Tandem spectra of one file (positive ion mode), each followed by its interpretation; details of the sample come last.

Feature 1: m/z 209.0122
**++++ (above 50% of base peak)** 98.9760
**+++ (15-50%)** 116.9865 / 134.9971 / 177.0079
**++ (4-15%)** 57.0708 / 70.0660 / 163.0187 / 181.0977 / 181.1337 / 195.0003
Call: No annotation. Retention 757 s.

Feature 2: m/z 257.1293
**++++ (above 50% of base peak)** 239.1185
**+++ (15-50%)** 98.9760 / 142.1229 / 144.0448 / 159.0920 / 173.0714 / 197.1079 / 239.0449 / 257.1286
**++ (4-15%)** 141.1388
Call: Composition C15H17N2O2+; not identified further. Likely class: Quinolines and derivatives. Estimated probability 1.00. Retention 745 s.

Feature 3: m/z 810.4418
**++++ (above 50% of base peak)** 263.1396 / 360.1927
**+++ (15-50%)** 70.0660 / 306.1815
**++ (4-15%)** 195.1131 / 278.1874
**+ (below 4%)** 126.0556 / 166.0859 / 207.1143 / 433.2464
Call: Not annotated. Retention 755 s.

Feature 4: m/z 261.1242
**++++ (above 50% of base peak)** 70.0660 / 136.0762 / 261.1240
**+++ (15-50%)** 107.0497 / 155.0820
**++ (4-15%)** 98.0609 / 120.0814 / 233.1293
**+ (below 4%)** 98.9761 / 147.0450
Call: Main product ions: 233.1293 C13H17N2O2+, 155.0820 C7H11N2O2+, 136.0762 C8H10NO+, 107.0497 C7H7O+, 98.0609 C5H8NO+, 70.0660 C4H8N+. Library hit: cyclo(tyrosyl-prolyl); C14H16N2O3; [M+H]+; O=C1C(Cc2ccc(O)cc2)N=C(O)C2CCCN12. Stereochemistry is not determined. Class: Carboxylic acids and derivatives. Retention 745 s.

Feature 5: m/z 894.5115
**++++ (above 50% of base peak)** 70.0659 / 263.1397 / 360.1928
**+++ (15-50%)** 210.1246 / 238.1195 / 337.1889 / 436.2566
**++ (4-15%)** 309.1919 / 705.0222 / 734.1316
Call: No confident match or formula. Retention 720 s.

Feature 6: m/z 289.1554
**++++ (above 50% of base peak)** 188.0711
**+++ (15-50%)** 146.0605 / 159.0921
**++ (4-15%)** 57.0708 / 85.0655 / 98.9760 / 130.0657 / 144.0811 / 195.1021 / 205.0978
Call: Main product ions: 188.0711 C11H10NO2+, 159.0921 C10H11N2+. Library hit: Trp-C5:0; C16H20N2O3; [M+H]+; CCCCC(=O)NC(Cc1c[nH]c2ccccc12)C(=O)O. Stereochemistry is not determined. Retention 736 s.

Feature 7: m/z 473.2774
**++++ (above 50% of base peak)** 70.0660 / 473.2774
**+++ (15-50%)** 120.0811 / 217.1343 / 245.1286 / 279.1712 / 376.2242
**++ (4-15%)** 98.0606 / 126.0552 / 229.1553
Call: Fragment formulas: 279.1712 C15H23N2O3+, 217.1343 C13H17N2O+, 120.0811 C8H10N+, 70.0660 C4H8N+. Ion C25H37N4O5+, likely [M+H]+ of C25H36N4O5; structure open. Likely class: Polypeptides. Estimated probability 0.99. Retention 758 s.
Candidates for C25H36N4O5 [M+H]+, with the chance of each: CC(C)CC(NC(=O)C(Cc1ccccc1)NC(=O)C1CCCN1C(=O)C1CCCN1)C(=O)O (in silico), p=0.16 | CCC(C)C(NC(=O)C(Cc1ccccc1)NC(=O)C1CCCN1C(=O)C1CCCN1)C(=O)O (in silico), p=0.07 | none of these, p=0.77

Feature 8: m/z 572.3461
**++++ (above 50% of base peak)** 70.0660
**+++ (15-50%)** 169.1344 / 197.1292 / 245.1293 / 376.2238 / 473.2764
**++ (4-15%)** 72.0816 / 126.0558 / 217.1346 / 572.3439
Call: Fragment formulas: 473.2764 C25H37N4O5+, 245.1293 C14H17N2O2+, 169.1344 C9H17N2O+, 70.0660 C4H8N+. Ion C30H46N5O6+, likely [M+H]+ of C30H45N5O6; structure open. Likely class: Polypeptides. Estimated probability 0.93. Retention 765 s.
Candidates for C30H45N5O6 [M+H]+, with the chance of each: CC(C)CC(NC(=O)C(Cc1ccccc1)NC(=O)C1CCCN1C(=O)C1CCCN1C(=O)C(N)C(C)C)C(=O)O, p=0.60 | none of these, p=0.40

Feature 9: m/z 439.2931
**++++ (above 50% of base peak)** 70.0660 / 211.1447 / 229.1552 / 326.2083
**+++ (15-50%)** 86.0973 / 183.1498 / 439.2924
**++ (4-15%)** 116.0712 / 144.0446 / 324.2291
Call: Ion C22H39N4O5+, likely [M+H]+ of C22H38N4O5; structure open. Likely class: Polypeptides. Estimated probability 0.97. Retention 750 s.
Candidates for C22H38N4O5 [M+H]+, with the chance of each: CC(C)CC(N)C(=O)N1CCCC1C(=O)N1CCCC1C(=O)NC(CC(C)C)C(=O)O, p=0.04 | CCC(C)C(NC(=O)C1CCCN1C(=O)C1CCCN1C(=O)C(N)CC(C)C)C(=O)O (in silico), p=0.04 | CCC(C)C(N)C(=O)N1CCCC1C(=O)N1CCCC1C(=O)NC(C(=O)O)C(C)CC (in silico), p=0.03 | CCC(C)C(N)C(=O)N1CCCC1C(=O)N1CCCC1C(=O)NC(CC(C)C)C(=O)O (in silico), p=0.03 | none of these, p=0.86

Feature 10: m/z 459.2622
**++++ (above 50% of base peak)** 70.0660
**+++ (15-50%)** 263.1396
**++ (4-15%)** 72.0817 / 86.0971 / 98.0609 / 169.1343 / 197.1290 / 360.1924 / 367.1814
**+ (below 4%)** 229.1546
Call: Ion C24H35N4O5+, likely [M+H]+ of C24H34N4O5; structure open. Likely class: Polypeptides. Estimated probability 0.99. Retention 731 s.
Candidates for C24H34N4O5 [M+H]+, with the chance of each: CC(C)C(N)C(=O)N1CCCC1C(=O)N1CCCC1C(=O)NC(Cc1ccccc1)C(=O)O (in silico), p=0.22 | none of these, p=0.78

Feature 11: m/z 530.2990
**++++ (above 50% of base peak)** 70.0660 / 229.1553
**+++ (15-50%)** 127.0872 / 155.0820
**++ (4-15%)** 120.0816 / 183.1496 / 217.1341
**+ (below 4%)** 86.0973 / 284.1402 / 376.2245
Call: Peaks explained: 229.1553 C11H21N2O3+, 127.0872 C6H11N2O+, 70.0660 C4H8N+. Composition C27H40N5O6+; not identified further. Likely class: Polypeptides. Estimated probability 1.00. Retention 739 s.

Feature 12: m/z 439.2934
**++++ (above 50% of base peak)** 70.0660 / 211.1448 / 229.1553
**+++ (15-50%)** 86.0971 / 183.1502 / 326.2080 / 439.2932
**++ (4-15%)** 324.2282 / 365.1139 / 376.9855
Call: Fragment formulas: 326.2080 C16H28N3O4+, 229.1553 C11H21N2O3+, 211.1448 C11H19N2O2+, 70.0660 C4H8N+. Ion C22H39N4O5+, likely [M+H]+ of C22H38N4O5; structure open. Likely class: Polypeptides. Estimated probability 0.98. Retention 728 s.
Candidates for C22H38N4O5 [M+H]+, with the chance of each: CC(C)CC(N)C(=O)N1CCCC1C(=O)N1CCCC1C(=O)NC(CC(C)C)C(=O)O, p=0.04 | CCC(C)C(NC(=O)C1CCCN1C(=O)C1CCCN1C(=O)C(N)CC(C)C)C(=O)O (in silico), p=0.04 | CCC(C)C(N)C(=O)N1CCCC1C(=O)N1CCCC1C(=O)NC(C(=O)O)C(C)CC (in silico), p=0.03 | CCC(C)C(N)C(=O)N1CCCC1C(=O)N1CCCC1C(=O)NC(CC(C)C)C(=O)O (in silico), p=0.03 | none of these, p=0.86

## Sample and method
Organism: Pseudomonas plecoglossicida
Acquired on: Q Exactive
Preparation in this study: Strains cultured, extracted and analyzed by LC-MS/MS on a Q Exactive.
Strain: YNA158
Dataset: Tiny Earth JGI strains Batch 1
Keywords: Tiny Earth, JGI, Antibiotic Discovery
Repository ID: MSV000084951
